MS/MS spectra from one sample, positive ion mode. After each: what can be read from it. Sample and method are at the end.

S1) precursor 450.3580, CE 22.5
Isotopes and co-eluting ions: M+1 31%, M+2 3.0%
    pic 59.0609 intensité 1.8
    pic 60.0811 intensité 100.0 = C3H10N+
    pic 71.0859 intensité 1.3
    pic 88.1121 intensité 2.2
    pic 149.0239 intensité 6.6 = C8H5O3+
    pic 167.0343 intensité 2.2
    pic 188.0205 intensité 1.5
    pic 216.2338 intensité 1.6
Interpretation: The ion is C27H48NO4+. Confidence 0.97. Elutes at 4.6 min.

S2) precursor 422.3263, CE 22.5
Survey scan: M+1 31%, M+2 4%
    pic 57.0701 intensité 9.5 = C4H9+
    pic 71.0856 intensité 19.3 = C5H11+
    pic 113.1322 intensité 3.4
    pic 149.0234 intensité 100.0 = C8H5O3+
    pic 167.0339 intensité 34.1 = C8H7O4+
    pic 191.8898 intensité 1.4
Interpretation: Ion C25H44NO4+, likely [M+NH4]+ of C25H40O4; structure open. Likely class: Benzene and substituted derivatives. Confidence 0.94. Elutes at 4.6 min.

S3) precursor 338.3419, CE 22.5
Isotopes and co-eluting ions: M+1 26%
    pic 57.0705 intensité 2.4 = C4H9+
    pic 60.0811 intensité 48.8 = C3H10N+
    pic 69.0699 intensité 7.5 = C5H9+
    pic 71.0856 intensité 6.7 = C5H11+
    pic 81.0700 intensité 7.3 = C6H9+
    pic 83.0854 intensité 10.8 = C6H11+
    pic 95.0856 intensité 6.8 = C7H11+
    pic 97.0653 intensité 3.4 = C6H9O+
    pic 97.1013 intensité 18.1 = C7H13+
    pic 99.0801 intensité 2.8 = C6H11O+
    pic 100.0760 intensité 4.1 = C5H10NO+
    pic 101.0596 intensité 4.7
    pic 109.1013 intensité 4.1 = C8H13+
    pic 111.0816 intensité 3.1
    pic 111.1166 intensité 3.5 = C8H15+
    pic 114.0912 intensité 4.0 = C6H12NO+
    pic 121.1247 intensité 2.9
    pic 128.1069 intensité 4.8 = C7H14NO+
    pic 135.1161 intensité 3.2 = C10H15+
    pic 149.1332 intensité 4.9 = C11H17+
    pic 303.3052 intensité 24.0 = C22H39+ (loss of H2O + NH3)
    pic 321.3145 intensité 40.7 = C22H41O+ (loss of NH3)
    pic 338.3415 intensité 100.0 = C22H44NO+ precursor
Interpretation: Ion C22H44NO+, likely [M+H]+ of C22H43NO; structure open. Confidence 0.70. Elutes at 4.7 min.

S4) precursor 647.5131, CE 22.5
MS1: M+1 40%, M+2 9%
    pic 86.0963 intensité 1.2
    pic 99.0261 intensité 1.0
    pic 184.0732 intensité 100.0 = C5H15NO4P+
    pic 538.2446 intensité 1.2
    pic 647.5092 intensité 1.4 = C35H72N2O6P+ precursor
Interpretation: Lipid SM 30:1;O2 (C35H71N2O6P, [M+H]+); chains and positions are not fixed. Confidence 0.92. Elutes at 5.4 min.

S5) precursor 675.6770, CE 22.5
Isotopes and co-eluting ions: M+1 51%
    pic 55.0544 intensité 2.6
    pic 69.0698 intensité 3.3
    pic 81.0695 intensité 4.2 = C6H9+
    pic 97.1013 intensité 12.8 = C7H13+
    pic 111.0248 intensité 2.6
    pic 111.1166 intensité 4.7 = C8H15+
    pic 149.1319 intensité 3.5
    pic 208.9944 intensité 3.3
    pic 221.1054 intensité 3.4
    pic 303.3055 intensité 6.4 = C22H39+
    pic 321.3156 intensité 29.6 = C22H41O+
    pic 338.3409 intensité 100.0 = C22H44NO+
    pic 338.3785 intensité 5.5 = C23H48N+
    pic 403.8466 intensité 3.4
Interpretation: The ion is C44H87N2O2+. Confidence 0.98. Elutes at 5.4 min.

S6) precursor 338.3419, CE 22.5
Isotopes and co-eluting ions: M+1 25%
    pic 57.0701 intensité 6.0 = C4H9+
    pic 60.0810 intensité 15.6
    pic 69.0700 intensité 5.3 = C5H9+
    pic 71.0856 intensité 8.7 = C5H11+
    pic 81.0698 intensité 8.1 = C6H9+
    pic 83.0856 intensité 14.9 = C6H11+
    pic 85.1012 intensité 2.7 = C6H13+
    pic 86.0598 intensité 1.8 = C4H8NO+
    pic 95.0856 intensité 8.6 = C7H11+
    pic 97.0648 intensité 1.8 = C6H9O+
    pic 97.1012 intensité 13.6 = C7H13+
    pic 100.0756 intensité 2.4 = C5H10NO+
    pic 109.1011 intensité 6.7 = C8H13+
    pic 111.0804 intensité 5.8 = C7H11O+
    pic 111.1166 intensité 11.1 = C8H15+
    pic 114.0912 intensité 7.3 = C6H12NO+
    pic 121.1010 intensité 4.8 = C9H13+
    pic 123.1166 intensité 5.6 = C9H15+
    pic 125.0959 intensité 4.4 = C8H13O+
    pic 125.1324 intensité 4.4 = C9H17+
    pic 128.1069 intensité 5.9 = C7H14NO+
    pic 135.1167 intensité 6.9 = C10H15+
    pic 137.1326 intensité 2.7 = C10H17+
    pic 142.1227 intensité 4.4 = C8H16NO+
    pic 149.1328 intensité 6.2 = C11H17+
    pic 153.1280 intensité 2.1 = C10H17O+
    pic 156.1382 intensité 4.3 = C9H18NO+
    pic 163.1481 intensité 5.0 = C12H19+
    pic 170.1538 intensité 4.3 = C10H20NO+
    pic 184.1702 intensité 2.1 = C11H22NO+
    pic 191.1796 intensité 1.8
    pic 198.1854 intensité 2.0 = C12H24NO+
    pic 226.2159 intensité 2.1 = C14H28NO+
    pic 303.3046 intensité 24.2 = C22H39+ (loss of H2O + NH3)
    pic 321.3153 intensité 35.6 = C22H41O+ (loss of NH3)
    pic 338.3415 intensité 100.0 = C22H44NO+ precursor
Interpretation: [M+H]+ of FA 22:1 amide, C22H43NO; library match, given at the level the spectrum supports. Elutes at 5.4 min.

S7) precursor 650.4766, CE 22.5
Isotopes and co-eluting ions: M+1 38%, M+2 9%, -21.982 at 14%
    pic 81.9652 intensité 1.7
    pic 88.1118 intensité 1.5
    pic 114.0546 intensité 1.3
    pic 184.0734 intensité 100.0 = C5H15NO4P+
    pic 232.1010 intensité 1.6
    pic 308.1718 intensité 1.3
    pic 414.0646 intensité 1.7
    pic 431.2710 intensité 1.5
    pic 520.6938 intensité 1.6
    pic 550.6310 intensité 1.7
    pic 650.4730 intensité 7.5 = C34H69NO8P+ precursor
Interpretation: PC 26:0, C34H68NO8P, [M+H]+; phosphatidylcholine by its class-specific fragments. Only the total of carbons and double bonds is known. Elutes at 5.6 min.

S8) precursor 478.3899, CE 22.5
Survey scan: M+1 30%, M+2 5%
    pic 88.1121 intensité 100.0 = C5H14N+
    pic 102.1276 intensité 2.4
Interpretation: The ion is C29H52NO4+. Confidence 0.97. Elutes at 5.6 min.

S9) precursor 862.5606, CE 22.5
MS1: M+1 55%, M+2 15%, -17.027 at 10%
    pic 73.9350 intensité 2.2
    pic 81.0701 intensité 4.0
    pic 93.0698 intensité 2.8
    pic 363.2896 intensité 100.0 = C23H39O3+
    pic 385.2732 intensité 62.6
    pic 423.8891 intensité 3.4
    pic 436.2750 intensité 3.2
    pic 474.4615 intensité 3.5
    pic 520.1996 intensité 3.1
    pic 555.3794 intensité 3.5
Interpretation: The ion is C48H81NO10P+. Likely class: Glycerophospholipids. Confidence 0.98. Elutes at 5.8 min.

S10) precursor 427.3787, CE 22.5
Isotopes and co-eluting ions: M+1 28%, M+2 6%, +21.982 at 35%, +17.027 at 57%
    pic 53.9355 intensité 1.9
    pic 57.0703 intensité 5.5 = C4H9+
    pic 71.0858 intensité 16.3 = C5H11+
    pic 76.9710 intensité 2.4
    pic 88.1124 intensité 4.1
    pic 102.1280 intensité 2.5
    pic 139.1121 intensité 9.3 = C9H15O+
    pic 146.9652 intensité 2.6
    pic 177.8336 intensité 2.9
    pic 181.9311 intensité 2.6
    pic 182.0634 intensité 2.5
    pic 185.1168 intensité 27.7 = C10H17O3+
    pic 203.1277 intensité 100.0 = C10H19O4+
    pic 409.3852 intensité 3.4
Interpretation: Ion C26H51O4+, likely [M+H]+ of C26H50O4; structure open. Likely class: Fatty Acyls. Confidence 0.96. Elutes at 5.9 min.
Ranked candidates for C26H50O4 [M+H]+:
- bis (2ethylhexyl) sebacate, CCCCC(CC)COC(=O)CCCCCCCCC(=O)OCC(CC)CCCC 0.30
- Dioctyl sebacate, CCCCCCCCOC(=O)CCCCCCCCC(=O)OCCCCCCCC 0.15
- bis(6-methylheptyl) decanedioate, CC(C)CCCCCOC(=O)CCCCCCCCC(=O)OCCCCCC(C)C 0.05
- bis(2,2,4-trimethylpentyl) decanedioate, CC(C)CC(C)(C)COC(=O)CCCCCCCCC(=O)OCC(C)(C)CC(C)C 0.03
- something else 0.47

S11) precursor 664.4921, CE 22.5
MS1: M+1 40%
    pic 78.0944 intensité 1.3
    pic 88.1119 intensité 2.4
    pic 93.0080 intensité 1.4
    pic 102.1276 intensité 1.5
    pic 169.1684 intensité 1.5
    pic 184.0733 intensité 100.0 = C5H15NO4P+
    pic 193.0163 intensité 1.4
    pic 238.2760 intensité 1.8
    pic 299.8603 intensité 1.6
    pic 329.7419 intensité 1.5
    pic 339.7466 intensité 1.9
    pic 366.7191 intensité 1.9
    pic 388.8389 intensité 1.9
    pic 664.4860 intensité 5.8 = C35H71NO8P+ precursor
Interpretation: Level 3: PC 27:0 | C35H70NO8P | [M+H]+. Elutes at 6.1 min.

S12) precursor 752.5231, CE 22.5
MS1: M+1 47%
    pic 86.0969 intensité 1.4
    pic 88.1121 intensité 1.8
    pic 102.1277 intensité 1.3
    pic 184.0733 intensité 100.0 = C5H15NO4P+
    pic 402.1716 intensité 1.0
    pic 732.4448 intensité 1.1
    pic 752.5200 intensité 3.4 = C42H75NO8P+ precursor
Interpretation: Lipid: PC 34:5 (C42H74NO8P, [M+H]+). Elutes at 6.2 min.

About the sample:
Source: Homo sapiens
Mass spectrometer: Thermo Q Exactive Orbitrap
Study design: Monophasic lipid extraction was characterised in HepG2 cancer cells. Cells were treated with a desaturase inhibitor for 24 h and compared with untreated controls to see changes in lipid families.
This injection: strain: HepG2; time: 24 h; treatment: desaturase inhibitor; method: Reversed phase; Acquity CSH C18 (100 x 2.1mm, 1.7um); material: HepG2 cells
Dataset: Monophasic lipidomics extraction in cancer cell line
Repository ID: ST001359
